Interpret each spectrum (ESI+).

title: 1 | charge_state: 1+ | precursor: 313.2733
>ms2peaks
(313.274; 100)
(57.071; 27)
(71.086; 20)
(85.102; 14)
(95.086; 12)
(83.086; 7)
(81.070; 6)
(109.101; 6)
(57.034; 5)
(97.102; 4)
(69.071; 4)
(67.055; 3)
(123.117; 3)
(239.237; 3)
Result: Ion formula C19H37O3+; adduct and structure open. Likely class: Glycerolipids. Retention 3.5 min.
Assigned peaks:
m/z 313.274 C19H37O3+ precursor
m/z 123.117 C9H15+
m/z 109.101 C8H13+
m/z 97.102 C7H13+
m/z 95.086 C7H11+
m/z 85.102 C6H13+
m/z 83.086 C6H11+
m/z 81.070 C6H9+
m/z 71.086 C5H11+
m/z 69.071 C5H9+
m/z 67.055 C5H7+
m/z 57.071 C4H9+
m/z 57.034 C3H5O+

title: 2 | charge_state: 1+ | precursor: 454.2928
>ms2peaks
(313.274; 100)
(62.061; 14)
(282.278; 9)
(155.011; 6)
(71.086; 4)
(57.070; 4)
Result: LPE 16:0, C21H44NO7P, [M+H]+; lysophosphatidylethanolamine by its class-specific fragments. Retention 3.6 min.
Assigned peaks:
m/z 313.274 C19H37O3+
m/z 155.011 C3H8O5P+
m/z 71.086 C5H11+
m/z 62.061 C2H8NO+
m/z 57.070 C4H9+

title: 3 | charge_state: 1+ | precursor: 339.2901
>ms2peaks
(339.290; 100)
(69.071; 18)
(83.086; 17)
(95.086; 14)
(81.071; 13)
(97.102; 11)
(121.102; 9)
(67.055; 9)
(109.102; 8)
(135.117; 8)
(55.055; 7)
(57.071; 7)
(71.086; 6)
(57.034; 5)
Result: C21H39O3+; most likely C21H40O4 as [M+H-H2O]+. No structure assigned. Likely class: Glycerolipids. Retention 3.7 min.
Assigned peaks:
m/z 339.290 C21H39O3+ precursor
m/z 135.117 C10H15+
m/z 121.102 C9H13+
m/z 109.102 C8H13+
m/z 97.102 C7H13+
m/z 95.086 C7H11+
m/z 83.086 C6H11+
m/z 81.071 C6H9+
m/z 71.086 C5H11+
m/z 69.071 C5H9+
m/z 67.055 C5H7+
m/z 57.071 C4H9+
m/z 57.034 C3H5O+
m/z 55.055 C4H7+

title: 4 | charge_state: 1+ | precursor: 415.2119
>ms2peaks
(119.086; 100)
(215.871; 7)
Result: Best ion formula, uncertain: C24H31O6+. Retention 3.7 min.
Assigned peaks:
m/z 119.086 C9H11+
Possible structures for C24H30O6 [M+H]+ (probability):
Dimethyldibenzylidene sorbitol, Cc1ccc(C2OC3COC(c4ccc(C)c(C)c4)OC3C(C(O)CO)O2)cc1C: 0.16
CCc1ccc(C2OC3COC(c4ccc(CC)cc4)OC3C(C(O)CO)O2)cc1: 0.05
other: 0.79

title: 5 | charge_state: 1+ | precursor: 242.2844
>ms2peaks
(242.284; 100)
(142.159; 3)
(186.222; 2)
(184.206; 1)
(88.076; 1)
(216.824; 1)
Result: Ion formula C16H36N+; adduct and structure open. Likely class: Organonitrogen compounds. Retention 3.8 min.
Assigned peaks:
m/z 242.284 C16H36N+ precursor
m/z 186.222 C12H28N+ (C4H8 lost)
m/z 184.206 C12H26N+ (C4H10 lost)
m/z 142.159 C9H20N+

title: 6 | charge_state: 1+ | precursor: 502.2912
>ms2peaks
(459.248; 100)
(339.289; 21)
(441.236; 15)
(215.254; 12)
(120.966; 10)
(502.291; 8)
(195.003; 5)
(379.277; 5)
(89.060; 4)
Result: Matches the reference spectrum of LPE 18:1: C23H46NO7P, ion [M+Na]+. Class: lysophosphatidylethanolamine. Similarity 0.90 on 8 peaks. Retention 3.8 min.
Assigned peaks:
m/z 502.291 C23H46NNaO7P+ precursor
m/z 459.248 C21H41NaO7P+ (C2H5N lost)
m/z 339.289 C19H40NaO3+
m/z 195.003 C3H9NaO6P+

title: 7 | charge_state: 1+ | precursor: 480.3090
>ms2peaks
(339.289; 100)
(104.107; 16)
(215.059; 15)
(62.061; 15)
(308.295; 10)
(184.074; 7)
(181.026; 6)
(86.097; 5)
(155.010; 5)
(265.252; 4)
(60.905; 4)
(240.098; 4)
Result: Ion formula C23H47NO7P+; adduct and structure open. Likely class: Glycerophospholipids. Retention 3.8 min.
Assigned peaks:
m/z 339.289 C21H39O3+
m/z 308.295 C20H38NO+
m/z 184.074 C5H15NO4P+
m/z 181.026 C5H10O5P+
m/z 155.010 C3H8O5P+
m/z 104.107 C5H14NO+
m/z 86.097 C5H12N+
m/z 62.061 C2H8NO+

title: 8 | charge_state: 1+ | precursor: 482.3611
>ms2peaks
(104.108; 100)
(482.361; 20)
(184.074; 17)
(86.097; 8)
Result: LPC O-16:0, C24H52NO6P, [M+H]+ (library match). The spectrum gives chain length, not branching or attachment site. Compound class: ether lysophosphatidylcholine. Retention 4.0 min.
Assigned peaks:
m/z 482.361 C24H53NO6P+ precursor
m/z 184.074 C5H15NO4P+
m/z 104.108 C5H14NO+
m/z 86.097 C5H12N+

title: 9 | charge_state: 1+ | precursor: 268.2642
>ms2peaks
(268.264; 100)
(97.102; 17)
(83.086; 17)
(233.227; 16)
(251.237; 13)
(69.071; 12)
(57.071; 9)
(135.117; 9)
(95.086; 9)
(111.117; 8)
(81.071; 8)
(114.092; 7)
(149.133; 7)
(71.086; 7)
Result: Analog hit: FA 18:1 amide | [M+H]+ | delta -14.0157 | -CH2. So [M+H]+ of C17H33NO. Reads as one CH2 fewer (demethylated form or lower homolog). Retention 4.0 min.
Assigned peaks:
m/z 268.264 C17H34NO+ precursor
m/z 251.237 C17H31O+ (NH3 lost)
m/z 233.227 C17H29+ (H2O + NH3 lost)
m/z 135.117 C10H15+
m/z 114.092 C6H12NO+
m/z 111.117 C8H15+
m/z 97.102 C7H13+
m/z 95.086 C7H11+
m/z 83.086 C6H11+
m/z 81.071 C6H9+
m/z 71.086 C5H11+
m/z 69.071 C5H9+
m/z 57.071 C4H9+

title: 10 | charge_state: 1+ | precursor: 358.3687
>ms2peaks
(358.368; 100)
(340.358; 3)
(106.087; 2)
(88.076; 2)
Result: Ion formula C22H48NO2+; adduct and structure open. Retention 4.1 min.
Assigned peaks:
m/z 358.368 C22H48NO2+ precursor
m/z 340.358 C22H46NO+ (H2O lost)

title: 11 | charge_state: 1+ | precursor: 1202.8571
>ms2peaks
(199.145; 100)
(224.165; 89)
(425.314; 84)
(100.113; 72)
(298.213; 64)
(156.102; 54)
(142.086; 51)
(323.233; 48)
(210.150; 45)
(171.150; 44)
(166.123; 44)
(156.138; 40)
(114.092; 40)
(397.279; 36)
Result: Ion formula C62H112N11O12+; adduct and structure open. Likely class: Peptidomimetics. Retention 4.3 min.
Assigned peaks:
m/z 323.233 C18H31N2O3+
m/z 298.213 C15H28N3O3+
m/z 224.165 C13H22NO2+
m/z 210.150 C12H20NO2+
m/z 199.145 C10H19N2O2+
m/z 171.150 C9H19N2O+
m/z 166.123 C10H16NO+
m/z 156.138 C9H18NO+
m/z 156.102 C8H14NO2+
m/z 142.086 C7H12NO2+
m/z 114.092 C6H12NO+
m/z 100.113 C6H14N+

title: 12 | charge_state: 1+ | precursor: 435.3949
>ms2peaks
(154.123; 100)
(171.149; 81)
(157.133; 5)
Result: Ion formula C27H51N2O2+; adduct and structure open. Retention 4.3 min.
Assigned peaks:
m/z 171.149 C9H19N2O+
m/z 157.133 C8H17N2O+
m/z 154.123 C9H16NO+

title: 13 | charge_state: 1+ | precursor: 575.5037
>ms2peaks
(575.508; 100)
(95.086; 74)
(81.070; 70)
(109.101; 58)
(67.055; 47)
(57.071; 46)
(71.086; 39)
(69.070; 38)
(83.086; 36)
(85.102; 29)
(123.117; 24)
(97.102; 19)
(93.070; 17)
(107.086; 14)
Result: Ion formula C37H67O4+; adduct and structure open. Likely class: Glycerolipids. Retention 4.3 min.
Assigned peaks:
m/z 575.508 C37H67O4+ precursor
m/z 123.117 C9H15+
m/z 109.101 C8H13+
m/z 107.086 C8H11+
m/z 97.102 C7H13+
m/z 95.086 C7H11+
m/z 93.070 C7H9+
m/z 85.102 C6H13+
m/z 83.086 C6H11+
m/z 81.070 C6H9+
m/z 71.086 C5H11+
m/z 69.070 C5H9+
m/z 67.055 C5H7+
m/z 57.071 C4H9+

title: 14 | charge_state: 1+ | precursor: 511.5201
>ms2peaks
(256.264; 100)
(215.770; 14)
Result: Ion formula C32H67N2O2+; adduct and structure open. Retention 4.4 min.
Assigned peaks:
m/z 256.264 C16H34NO+

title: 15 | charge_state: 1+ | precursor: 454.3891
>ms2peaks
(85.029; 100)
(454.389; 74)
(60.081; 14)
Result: CAR 20:1, C27H51NO4, [M+H]+; acylcarnitine by its class-specific fragments. Retention 4.5 min.
Assigned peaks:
m/z 454.389 C27H52NO4+ precursor
m/z 85.029 C4H5O2+
m/z 60.081 C3H10N+

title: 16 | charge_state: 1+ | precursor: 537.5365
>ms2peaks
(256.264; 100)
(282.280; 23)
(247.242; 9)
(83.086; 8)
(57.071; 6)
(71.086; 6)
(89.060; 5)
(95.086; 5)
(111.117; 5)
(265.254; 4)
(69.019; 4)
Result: Ion formula C34H69N2O2+; adduct and structure open. Likely class: Fatty Acyls. Retention 4.5 min.
Assigned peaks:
m/z 282.280 C18H36NO+
m/z 265.254 C18H33O+
m/z 256.264 C16H34NO+
m/z 247.242 C18H31+
m/z 111.117 C8H15+
m/z 95.086 C7H11+
m/z 83.086 C6H11+
m/z 71.086 C5H11+
m/z 57.071 C4H9+

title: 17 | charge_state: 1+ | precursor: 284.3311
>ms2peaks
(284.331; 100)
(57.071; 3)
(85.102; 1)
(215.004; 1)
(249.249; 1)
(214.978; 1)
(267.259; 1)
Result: Ion formula C19H42N+; adduct and structure open. Retention 4.5 min.
Assigned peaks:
m/z 284.331 C19H42N+ precursor
m/z 85.102 C6H13+
m/z 57.071 C4H9+
Possible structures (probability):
N-Methyloctadecylamine, CCCCCCCCCCCCCCCCCCNC as [M+H]+: 0.08
nonadecan-1-amine, CCCCCCCCCCCCCCCCCCCN as [M+H]+: 0.04
cetrimonium, CCCCCCCCCCCCCCCC[N+](C)(C)C as [M]+: 0.04
other: 0.84

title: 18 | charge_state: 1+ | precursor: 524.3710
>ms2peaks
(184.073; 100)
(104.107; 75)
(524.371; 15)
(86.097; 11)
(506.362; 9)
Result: Level 3: LPC 18:0 | C26H54NO7P | [M+H]+. Retention 4.6 min.
Assigned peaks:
m/z 524.371 C26H55NO7P+ precursor
m/z 506.362 C26H53NO6P+ (H2O lost)
m/z 184.073 C5H15NO4P+
m/z 104.107 C5H14NO+
m/z 86.097 C5H12N+

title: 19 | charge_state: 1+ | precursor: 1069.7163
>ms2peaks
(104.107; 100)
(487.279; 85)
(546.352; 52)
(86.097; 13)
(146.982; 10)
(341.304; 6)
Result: Ion formula C52H108N2NaO14P2+; adduct and structure open. Likely class: Glycerophospholipids. Retention 4.7 min.
Assigned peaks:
m/z 146.982 C2H5NaO4P+
m/z 104.107 C5H14NO+
m/z 86.097 C5H12N+

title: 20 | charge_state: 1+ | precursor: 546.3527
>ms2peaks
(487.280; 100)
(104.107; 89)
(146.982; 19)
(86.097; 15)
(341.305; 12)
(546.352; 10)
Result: LPC 18:0, C26H54NO7P, [M+Na]+ (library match). Belongs to lysophosphatidylcholine. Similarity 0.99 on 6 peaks. May be an in-source fragment of scan 19. Retention 4.7 min.
Assigned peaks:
m/z 546.352 C26H54NNaO7P+ precursor
m/z 487.280 C23H45NaO7P+ (C3H9N lost)
m/z 146.982 C2H5NaO4P+
m/z 104.107 C5H14NO+
m/z 86.097 C5H12N+

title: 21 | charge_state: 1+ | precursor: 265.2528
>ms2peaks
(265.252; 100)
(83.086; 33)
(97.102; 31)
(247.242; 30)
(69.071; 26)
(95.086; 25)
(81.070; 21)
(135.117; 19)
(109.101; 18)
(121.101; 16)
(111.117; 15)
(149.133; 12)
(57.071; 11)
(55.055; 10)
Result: Ion formula C18H33O+; adduct and structure open. Likely class: Fatty Acyls. Retention 4.7 min.
Assigned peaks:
m/z 265.252 C18H33O+ precursor
m/z 247.242 C18H31+ (H2O lost)
m/z 149.133 C11H17+
m/z 135.117 C10H15+
m/z 121.101 C9H13+
m/z 111.117 C8H15+
m/z 109.101 C8H13+
m/z 97.102 C7H13+
m/z 95.086 C7H11+
m/z 83.086 C6H11+
m/z 81.070 C6H9+
m/z 69.071 C5H9+
m/z 57.071 C4H9+
m/z 55.055 C4H7+

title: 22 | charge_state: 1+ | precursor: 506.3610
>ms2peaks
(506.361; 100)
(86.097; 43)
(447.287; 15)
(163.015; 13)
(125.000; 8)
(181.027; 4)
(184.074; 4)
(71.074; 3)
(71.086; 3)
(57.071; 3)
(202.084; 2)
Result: Ion formula C26H53NO6P+; adduct and structure open. Likely class: Glycerophospholipids. Retention 4.7 min.
Assigned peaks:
m/z 506.361 C26H53NO6P+ precursor
m/z 447.287 C23H44O6P+ (C3H9N lost)
m/z 202.084 C5H17NO5P+
m/z 184.074 C5H15NO4P+
m/z 181.027 C5H10O5P+
m/z 163.015 C5H8O4P+
m/z 125.000 C2H6O4P+
m/z 86.097 C5H12N+
m/z 71.086 C5H11+
m/z 57.071 C4H9+

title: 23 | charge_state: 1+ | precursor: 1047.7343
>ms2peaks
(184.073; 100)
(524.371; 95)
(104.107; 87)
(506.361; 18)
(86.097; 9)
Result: Ion formula C52H109N2O14P2+; adduct and structure open. Likely class: Glycerophospholipids. Retention 4.7 min.
Assigned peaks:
m/z 506.361 C26H53NO6P+
m/z 184.073 C5H15NO4P+
m/z 104.107 C5H14NO+
m/z 86.097 C5H12N+

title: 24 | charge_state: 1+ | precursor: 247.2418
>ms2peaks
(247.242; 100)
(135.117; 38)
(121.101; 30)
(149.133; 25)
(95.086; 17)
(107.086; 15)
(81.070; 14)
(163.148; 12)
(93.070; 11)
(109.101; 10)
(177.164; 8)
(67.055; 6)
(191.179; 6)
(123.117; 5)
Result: Ion formula C18H31+; adduct and structure open. Retention 4.7 min.
Assigned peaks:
m/z 247.242 C18H31+ precursor
m/z 191.179 C14H23+ (C4H8 lost)
m/z 177.164 C13H21+ (C5H10 lost)
m/z 163.148 C12H19+ (C6H12 lost)
m/z 149.133 C11H17+ (C7H14 lost)
m/z 135.117 C10H15+
m/z 123.117 C9H15+
m/z 121.101 C9H13+
m/z 109.101 C8H13+
m/z 107.086 C8H11+
m/z 95.086 C7H11+
m/z 93.070 C7H9+
m/z 81.070 C6H9+
m/z 67.055 C5H7+

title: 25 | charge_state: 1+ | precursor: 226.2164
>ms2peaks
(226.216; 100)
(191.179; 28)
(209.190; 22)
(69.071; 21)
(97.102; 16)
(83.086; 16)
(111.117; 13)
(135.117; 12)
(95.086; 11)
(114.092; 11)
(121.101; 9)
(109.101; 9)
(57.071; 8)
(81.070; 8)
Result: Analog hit: FA 18:1 amide | [M+H]+ | delta -56.0626 | -C4H8. Likely C14H27NO, observed as [M+H]+. Suggests C4H8 fewer (shorter chain). Retention 4.8 min.
Assigned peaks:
m/z 226.216 C14H28NO+ precursor
m/z 209.190 C14H25O+ (NH3 lost)
m/z 191.179 C14H23+ (H2O + NH3 lost)
m/z 121.101 C9H13+
m/z 114.092 C6H12NO+
m/z 111.117 C8H15+
m/z 109.101 C8H13+
m/z 97.102 C7H13+
m/z 95.086 C7H11+
m/z 83.086 C6H11+
m/z 81.070 C6H9+
m/z 69.071 C5H9+
m/z 57.071 C4H9+

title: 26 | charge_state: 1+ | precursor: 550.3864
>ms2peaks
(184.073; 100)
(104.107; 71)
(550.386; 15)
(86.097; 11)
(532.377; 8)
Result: Level 3: LPC 20:1 | C28H56NO7P | [M+H]+. Double-bond position and branching are not determined. Retention 4.8 min.
Assigned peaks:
m/z 550.386 C28H57NO7P+ precursor
m/z 532.377 C28H55NO6P+ (H2O lost)
m/z 184.073 C5H15NO4P+
m/z 104.107 C5H14NO+
m/z 86.097 C5H12N+

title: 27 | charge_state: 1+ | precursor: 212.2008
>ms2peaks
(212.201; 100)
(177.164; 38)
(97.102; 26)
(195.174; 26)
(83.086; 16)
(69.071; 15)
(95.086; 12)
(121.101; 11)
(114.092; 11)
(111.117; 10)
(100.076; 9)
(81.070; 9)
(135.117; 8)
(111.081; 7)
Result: Ion formula C13H26NO+; adduct and structure open. Retention 4.8 min.
Assigned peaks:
m/z 212.201 C13H26NO+ precursor
m/z 195.174 C13H23O+ (NH3 lost)
m/z 177.164 C13H21+ (H2O + NH3 lost)
m/z 135.117 C10H15+ (C3H11NO lost)
m/z 114.092 C6H12NO+ (C7H14 lost)
m/z 111.117 C8H15+
m/z 111.081 C7H11O+
m/z 100.076 C5H10NO+
m/z 97.102 C7H13+
m/z 95.086 C7H11+
m/z 83.086 C6H11+
m/z 81.070 C6H9+
m/z 69.071 C5H9+

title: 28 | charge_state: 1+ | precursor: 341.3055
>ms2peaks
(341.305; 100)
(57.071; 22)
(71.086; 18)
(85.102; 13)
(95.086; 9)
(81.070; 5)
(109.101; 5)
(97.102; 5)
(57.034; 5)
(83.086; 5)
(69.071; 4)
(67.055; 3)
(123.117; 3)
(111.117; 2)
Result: Ion formula C21H41O3+; adduct and structure open. Likely class: Glycerolipids. Retention 5.0 min.
Assigned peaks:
m/z 341.305 C21H41O3+ precursor
m/z 123.117 C9H15+
m/z 111.117 C8H15+
m/z 109.101 C8H13+
m/z 97.102 C7H13+
m/z 95.086 C7H11+
m/z 85.102 C6H13+
m/z 83.086 C6H11+
m/z 81.070 C6H9+
m/z 71.086 C5H11+
m/z 69.071 C5H9+
m/z 67.055 C5H7+
m/z 57.071 C4H9+
m/z 57.034 C3H5O+

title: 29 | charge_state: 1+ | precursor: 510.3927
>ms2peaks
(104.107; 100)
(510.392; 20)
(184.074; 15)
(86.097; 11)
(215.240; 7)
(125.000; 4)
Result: [M+H]+ of LPC O-18:0, C26H56NO6P; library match, given at the level the spectrum supports. The spectrum gives chain length, not branching or attachment site. Belongs to ether lysophosphatidylcholine. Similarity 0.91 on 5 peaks. Retention 5.3 min.
Assigned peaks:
m/z 510.392 C26H57NO6P+ precursor
m/z 184.074 C5H15NO4P+
m/z 125.000 C2H6O4P+
m/z 104.107 C5H14NO+
m/z 86.097 C5H12N+

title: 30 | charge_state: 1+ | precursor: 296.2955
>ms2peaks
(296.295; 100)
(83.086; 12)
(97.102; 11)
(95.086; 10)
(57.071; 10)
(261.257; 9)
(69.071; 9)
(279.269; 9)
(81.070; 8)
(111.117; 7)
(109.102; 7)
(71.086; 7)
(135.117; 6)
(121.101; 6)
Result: Level 3: related to FA 18:1 amide, with +CH2 (+14.0157 Da). Likely C19H37NO, observed as [M+H]+. Suggests one more CH2 (methylated form or homolog). Retention 5.4 min.
Assigned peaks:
m/z 296.295 C19H38NO+ precursor
m/z 279.269 C19H35O+ (NH3 lost)
m/z 135.117 C10H15+
m/z 121.101 C9H13+
m/z 111.117 C8H15+
m/z 109.102 C8H13+
m/z 97.102 C7H13+
m/z 95.086 C7H11+
m/z 83.086 C6H11+
m/z 81.070 C6H9+
m/z 71.086 C5H11+
m/z 69.071 C5H9+
m/z 57.071 C4H9+

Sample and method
Sample origin: Mus musculus
Acquired on: Thermo Q Exactive HF-X Orbitrap
Preparation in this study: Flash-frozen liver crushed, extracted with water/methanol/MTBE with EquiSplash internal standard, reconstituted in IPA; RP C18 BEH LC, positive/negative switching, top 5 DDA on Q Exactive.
Study design: Mice carrying the p53 K316P mutation, which shifts p53 toward the cytoplasm, show higher liver lipid levels. Liver lipidomics compared four wild type and four K316P mutant mice to probe the mechanism.
Strain: C57BL/6J
Extract: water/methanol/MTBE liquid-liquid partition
Material: liver
Genotype: p53 K316P mutant
Method: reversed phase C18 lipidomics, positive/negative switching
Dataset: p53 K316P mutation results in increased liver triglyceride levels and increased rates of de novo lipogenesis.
